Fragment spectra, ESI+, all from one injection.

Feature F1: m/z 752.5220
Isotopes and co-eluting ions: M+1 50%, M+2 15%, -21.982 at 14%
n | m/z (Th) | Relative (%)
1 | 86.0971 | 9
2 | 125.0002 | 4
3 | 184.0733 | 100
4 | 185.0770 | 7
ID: Fragments are those of a phosphatidylcholine. Mass fits PC 34:5, C42H74NO8P, as [M+H]+. Elutes at 8.9 min. CE 30.

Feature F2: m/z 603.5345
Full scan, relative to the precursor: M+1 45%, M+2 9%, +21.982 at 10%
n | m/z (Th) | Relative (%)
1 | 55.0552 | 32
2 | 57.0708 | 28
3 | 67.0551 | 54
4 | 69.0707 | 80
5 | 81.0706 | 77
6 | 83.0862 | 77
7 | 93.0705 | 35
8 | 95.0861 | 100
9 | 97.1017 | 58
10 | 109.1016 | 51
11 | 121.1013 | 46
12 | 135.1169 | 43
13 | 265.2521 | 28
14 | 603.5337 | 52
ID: Assigned ions: 95.0861 C7H11+, 69.0707 C5H9+. The ion is C39H71O4+. Likely class: Glycerolipids. Estimated probability 1.00. Elutes at 9.0 min. CE 30.

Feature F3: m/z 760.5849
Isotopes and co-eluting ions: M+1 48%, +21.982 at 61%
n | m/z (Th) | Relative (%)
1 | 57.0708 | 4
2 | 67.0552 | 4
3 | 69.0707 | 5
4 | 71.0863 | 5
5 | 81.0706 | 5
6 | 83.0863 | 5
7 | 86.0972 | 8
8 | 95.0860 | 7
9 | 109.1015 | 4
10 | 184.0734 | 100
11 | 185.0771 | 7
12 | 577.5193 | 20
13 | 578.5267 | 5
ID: Fragment formulas: 577.5193 C37H69O4+, 184.0734 C5H15NO4P+, 95.0860 C7H11+, 86.0972 C5H12N+, 83.0863 C6H11+, 81.0706 C6H9+. Lipid: PC 34:1 (C42H82NO8P, [M+H]+). Elutes at 9.0 min. CE 30.

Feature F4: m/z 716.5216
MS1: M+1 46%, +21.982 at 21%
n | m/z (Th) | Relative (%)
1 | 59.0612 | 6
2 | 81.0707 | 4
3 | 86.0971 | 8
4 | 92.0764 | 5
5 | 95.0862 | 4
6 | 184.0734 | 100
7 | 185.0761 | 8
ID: Fragments: 184.0734 C5H15NO4P+, 86.0971 C5H12N+. The ion is C39H75NO8P+. Likely class: Glycerophospholipids. Estimated probability 0.98. Elutes at 9.1 min. CE 30.

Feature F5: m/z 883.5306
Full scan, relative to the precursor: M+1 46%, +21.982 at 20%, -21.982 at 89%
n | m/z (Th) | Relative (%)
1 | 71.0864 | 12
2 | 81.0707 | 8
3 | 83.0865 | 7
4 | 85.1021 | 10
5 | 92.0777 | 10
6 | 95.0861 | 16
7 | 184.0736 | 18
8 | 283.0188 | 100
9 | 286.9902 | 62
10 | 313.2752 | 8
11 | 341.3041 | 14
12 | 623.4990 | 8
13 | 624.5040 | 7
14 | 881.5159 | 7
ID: [M+Na]+ of PI 36:3, C45H81O13P. This ion alone may not settle the call. Estimated probability 0.91. Elutes at 8.9 min. CE 30.

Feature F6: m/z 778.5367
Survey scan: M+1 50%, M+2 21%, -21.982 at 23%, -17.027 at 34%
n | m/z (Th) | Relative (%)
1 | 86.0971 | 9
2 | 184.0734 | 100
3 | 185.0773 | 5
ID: Main product ions: 184.0734 C5H15NO4P+, 86.0971 C5H12N+. [M+H]+ of PC 36:6, C44H76NO8P (rule-based lipid annotation). Elutes at 9.0 min. CE 30.

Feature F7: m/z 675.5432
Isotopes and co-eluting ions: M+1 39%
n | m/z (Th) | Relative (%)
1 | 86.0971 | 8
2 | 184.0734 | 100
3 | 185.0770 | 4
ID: Peaks explained: 184.0734 C5H15NO4P+, 86.0971 C5H12N+. [M+H]+ of SM 32:1;O2, C37H75N2O6P (rule-based lipid annotation). Only the total of carbons and double bonds is known. Elutes at 9.0 min. CE 30.

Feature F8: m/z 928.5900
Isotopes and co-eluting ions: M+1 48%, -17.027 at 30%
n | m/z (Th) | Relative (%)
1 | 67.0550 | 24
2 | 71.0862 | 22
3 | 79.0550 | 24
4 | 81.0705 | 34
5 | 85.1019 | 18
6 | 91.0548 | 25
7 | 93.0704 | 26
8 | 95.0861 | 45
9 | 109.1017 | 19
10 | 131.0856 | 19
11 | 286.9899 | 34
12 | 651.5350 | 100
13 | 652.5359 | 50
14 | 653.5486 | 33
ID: PI 40:6, C49H83O13P, [M+NH4]+; phosphatidylinositol by its class-specific fragments. Elutes at 9.0 min. CE 30.

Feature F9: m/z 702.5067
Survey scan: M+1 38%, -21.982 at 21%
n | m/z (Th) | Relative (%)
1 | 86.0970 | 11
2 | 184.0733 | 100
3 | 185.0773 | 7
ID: Assigned ions: 184.0733 C5H15NO4P+, 86.0970 C5H12N+. Level 3: PC 30:2 | C38H72NO8P | [M+H]+. Elutes at 8.9 min. CE 30.

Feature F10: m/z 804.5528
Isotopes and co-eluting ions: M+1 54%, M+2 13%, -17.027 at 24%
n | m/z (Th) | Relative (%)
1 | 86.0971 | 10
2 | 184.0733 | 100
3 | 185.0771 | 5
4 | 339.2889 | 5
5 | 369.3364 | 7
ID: Main product ions: 184.0733 C5H15NO4P+, 86.0971 C5H12N+. PC 38:7, C46H78NO8P, [M+H]+; phosphatidylcholine by its class-specific fragments. Elutes at 9.1 min. CE 30.

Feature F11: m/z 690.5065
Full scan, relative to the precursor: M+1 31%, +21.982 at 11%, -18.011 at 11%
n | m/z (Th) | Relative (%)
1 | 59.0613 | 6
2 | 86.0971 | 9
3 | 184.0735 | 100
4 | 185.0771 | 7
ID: Peaks explained: 184.0735 C5H15NO4P+, 86.0971 C5H12N+. Lipid: PC 29:1 (C37H72NO8P, [M+H]+). Elutes at 9.0 min. CE 30.

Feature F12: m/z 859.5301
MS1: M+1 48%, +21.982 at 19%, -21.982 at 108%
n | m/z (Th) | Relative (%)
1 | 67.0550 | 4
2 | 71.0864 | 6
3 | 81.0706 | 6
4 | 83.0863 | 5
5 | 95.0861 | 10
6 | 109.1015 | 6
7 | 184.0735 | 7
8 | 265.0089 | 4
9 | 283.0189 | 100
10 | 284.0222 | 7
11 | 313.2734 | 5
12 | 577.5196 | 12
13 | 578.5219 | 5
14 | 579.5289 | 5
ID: Peaks explained: 283.0189 C6H13NaO9P+, 95.0861 C7H11+. Likely formula C43H81O13P ([M+Na]+, ion C43H81NaO13P+). Likely class: Glycerophospholipids. Estimated probability 0.92. Elutes at 8.9 min. CE 30.

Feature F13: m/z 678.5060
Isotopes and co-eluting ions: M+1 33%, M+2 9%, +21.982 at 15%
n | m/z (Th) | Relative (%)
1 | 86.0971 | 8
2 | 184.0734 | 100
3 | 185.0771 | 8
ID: Fragments: 184.0734 C5H15NO4P+, 86.0971 C5H12N+. [M+H]+ of PC 28:0, C36H72NO8P (rule-based lipid annotation). Elutes at 9.0 min. CE 30.

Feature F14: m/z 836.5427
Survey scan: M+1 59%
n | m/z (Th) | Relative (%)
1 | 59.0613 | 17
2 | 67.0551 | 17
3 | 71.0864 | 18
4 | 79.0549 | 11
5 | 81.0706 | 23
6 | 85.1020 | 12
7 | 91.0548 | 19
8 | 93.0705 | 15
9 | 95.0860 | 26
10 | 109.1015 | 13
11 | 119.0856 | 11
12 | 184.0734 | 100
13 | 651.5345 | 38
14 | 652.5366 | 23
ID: Assigned ions: 95.0860 C7H11+, 93.0705 C7H9+, 91.0548 C7H7+, 81.0706 C6H9+, 71.0864 C5H11+, 67.0551 C5H7+. Level 3: PS 40:6 | C46H78NO10P | [M+H]+. Elutes at 9.1 min. CE 30.

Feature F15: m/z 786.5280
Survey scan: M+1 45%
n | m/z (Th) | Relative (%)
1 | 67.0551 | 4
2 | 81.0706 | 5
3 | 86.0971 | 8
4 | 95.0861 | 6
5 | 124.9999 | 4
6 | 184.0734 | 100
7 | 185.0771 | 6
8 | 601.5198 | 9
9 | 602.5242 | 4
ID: Likely formula C42H76NO10P ([M+H]+, ion C42H77NO10P+). Likely class: Glycerophospholipids. Estimated probability 0.96. Elutes at 9.0 min. CE 30.

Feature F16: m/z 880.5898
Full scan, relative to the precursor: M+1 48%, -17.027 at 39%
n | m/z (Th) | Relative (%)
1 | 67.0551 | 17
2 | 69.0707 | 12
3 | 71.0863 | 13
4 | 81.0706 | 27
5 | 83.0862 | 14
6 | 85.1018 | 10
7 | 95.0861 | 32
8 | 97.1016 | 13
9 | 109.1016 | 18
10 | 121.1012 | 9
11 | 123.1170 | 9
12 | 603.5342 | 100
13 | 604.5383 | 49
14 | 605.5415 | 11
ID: Fragments: 109.1016 C8H13+, 95.0861 C7H11+, 81.0706 C6H9+, 67.0551 C5H7+. Fragments are those of a phosphatidylinositol. Mass fits PI 36:2, C45H83O13P, as [M+NH4]+. Elutes at 9.1 min. CE 30.

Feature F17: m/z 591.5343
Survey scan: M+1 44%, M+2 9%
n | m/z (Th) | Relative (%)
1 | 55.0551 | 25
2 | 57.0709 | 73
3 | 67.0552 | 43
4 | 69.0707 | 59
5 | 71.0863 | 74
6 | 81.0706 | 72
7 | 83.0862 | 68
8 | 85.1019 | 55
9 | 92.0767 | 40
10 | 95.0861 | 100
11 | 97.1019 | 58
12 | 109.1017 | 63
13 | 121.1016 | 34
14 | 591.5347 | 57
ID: Peaks explained: 95.0861 C7H11+, 71.0863 C5H11+, 57.0709 C4H9+. Likely formula C38H72O5 ([M+H-H2O]+, ion C38H71O4+). Likely class: Glycerolipids. Estimated probability 0.95. Elutes at 9.1 min. CE 30.

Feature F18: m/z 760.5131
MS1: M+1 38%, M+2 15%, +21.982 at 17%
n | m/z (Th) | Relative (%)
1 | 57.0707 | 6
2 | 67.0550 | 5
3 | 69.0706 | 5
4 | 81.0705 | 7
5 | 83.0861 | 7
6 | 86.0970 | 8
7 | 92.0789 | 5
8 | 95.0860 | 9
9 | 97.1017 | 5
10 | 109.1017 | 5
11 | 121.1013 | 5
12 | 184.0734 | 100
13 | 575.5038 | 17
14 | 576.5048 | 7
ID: Peaks explained: 575.5038 C37H67O4+, 184.0734 C5H15NO4P+. Likely formula C40H74NO10P ([M+H]+, ion C40H75NO10P+). Likely class: Glycerophospholipids. Estimated probability 0.97. Elutes at 8.9 min. CE 30.

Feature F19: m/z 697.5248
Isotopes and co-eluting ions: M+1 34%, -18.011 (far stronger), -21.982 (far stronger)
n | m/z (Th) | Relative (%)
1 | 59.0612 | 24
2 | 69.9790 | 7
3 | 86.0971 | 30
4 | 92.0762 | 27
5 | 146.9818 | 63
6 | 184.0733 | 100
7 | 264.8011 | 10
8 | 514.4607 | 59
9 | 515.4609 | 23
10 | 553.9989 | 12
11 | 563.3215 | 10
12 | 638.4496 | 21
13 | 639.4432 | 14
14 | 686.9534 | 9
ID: Fragment formulas: 514.4607 C32H61NNaO2+, 146.9818 C2H5NaO4P+, 86.0971 C5H12N+, 59.0612 C2H7N2+. The ion is C37H75N2NaO6P+. Estimated probability 0.92. Elutes at 9.1 min. CE 30.

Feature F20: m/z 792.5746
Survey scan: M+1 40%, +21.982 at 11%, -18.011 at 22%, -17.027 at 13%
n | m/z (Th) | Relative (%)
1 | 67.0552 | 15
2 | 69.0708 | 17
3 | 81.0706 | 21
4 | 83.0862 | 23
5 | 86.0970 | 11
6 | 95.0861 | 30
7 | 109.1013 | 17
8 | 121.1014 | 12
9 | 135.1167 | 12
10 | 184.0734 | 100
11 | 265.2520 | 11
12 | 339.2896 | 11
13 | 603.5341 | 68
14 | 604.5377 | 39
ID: Peaks explained: 184.0734 C5H15NO4P+, 109.1013 C8H13+, 95.0861 C7H11+, 83.0862 C6H11+, 81.0706 C6H9+, 69.0708 C5H9+. The ion is C42H83NO10P+. Likely class: Glycerophospholipids. Estimated probability 0.99. Elutes at 9.0 min. CE 30.

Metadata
Organism or sample type: Homo sapiens
Acquired on: Thermo Q Exactive Orbitrap
Run details: strain: THP1; material: cultured cells; genotype: IFITM3 overexpression; chromatography: Reversed phase; ACQUITY UPLC HSS T3 (150 x 2.1mm,1.8um); group: THP1 Oe-IFITM3
Project: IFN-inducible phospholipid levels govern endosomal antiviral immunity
